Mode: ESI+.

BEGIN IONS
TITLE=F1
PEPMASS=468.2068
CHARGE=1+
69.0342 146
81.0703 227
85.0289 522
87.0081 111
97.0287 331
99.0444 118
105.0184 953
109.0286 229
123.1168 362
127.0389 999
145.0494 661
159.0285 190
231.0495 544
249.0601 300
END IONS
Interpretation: Ion C19H34NO12+, likely [M+NH4]+ of C19H30O12; structure open. tR 4.4 min.
Annotated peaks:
m/z 69.0342 C4H5O+
m/z 81.0703 C6H9+
m/z 85.0289 C4H5O2+
m/z 87.0081 C3H3O3+
m/z 97.0287 C5H5O2+
m/z 99.0444 C5H7O2+
m/z 105.0184 C3H5O4+
m/z 109.0286 C6H5O2+
m/z 123.1168 C9H15+
m/z 127.0389 C6H7O3+
m/z 145.0494 C6H9O4+
m/z 159.0285 C6H7O5+
m/z 231.0495 C9H11O7+
m/z 249.0601 C9H13O8+

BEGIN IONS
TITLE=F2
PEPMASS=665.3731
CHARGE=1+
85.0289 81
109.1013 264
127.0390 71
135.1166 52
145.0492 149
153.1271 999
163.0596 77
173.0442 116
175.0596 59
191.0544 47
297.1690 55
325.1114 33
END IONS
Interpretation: The ion is C32H57O14+. tR 4.4 min.
Annotated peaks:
m/z 85.0289 C4H5O2+
m/z 109.1013 C8H13+
m/z 127.0390 C6H7O3+
m/z 135.1166 C10H15+
m/z 145.0492 C6H9O4+
m/z 153.1271 C10H17O+
m/z 163.0596 C6H11O5+
m/z 173.0442 C7H9O5+
m/z 175.0596 C7H11O5+
m/z 191.0544 C7H11O6+
m/z 297.1690 C16H25O5+

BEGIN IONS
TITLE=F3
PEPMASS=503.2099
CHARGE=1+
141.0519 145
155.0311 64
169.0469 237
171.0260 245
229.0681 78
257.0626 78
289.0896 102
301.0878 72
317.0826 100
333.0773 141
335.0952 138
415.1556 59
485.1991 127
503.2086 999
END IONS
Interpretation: Ion C21H36NaO12+, likely [M+Na]+ of C21H36O12; structure open. tR 4.5 min.
Annotated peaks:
m/z 141.0519 C5H10NaO3+
m/z 155.0311 C5H8NaO4+
m/z 169.0469 C6H10NaO4+
m/z 171.0260 C5H8NaO5+
m/z 229.0681 C8H14NaO6+
m/z 257.0626 C9H14NaO7+
m/z 289.0896 C10H18NaO8+
m/z 335.0952 C11H20NaO10+
m/z 485.1991 C21H34NaO11+ loss of H2O
m/z 503.2086 C21H36NaO12+ precursor

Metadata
Organism or sample type: Silphium terebinthinaceum
Mass spectrometer: Orbitrap Fusion
Study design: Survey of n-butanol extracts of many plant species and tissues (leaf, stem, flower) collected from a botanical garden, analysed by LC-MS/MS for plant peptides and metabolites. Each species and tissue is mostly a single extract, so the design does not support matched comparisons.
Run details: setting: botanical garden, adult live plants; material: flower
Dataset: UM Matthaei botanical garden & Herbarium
Tags: Plant peptides
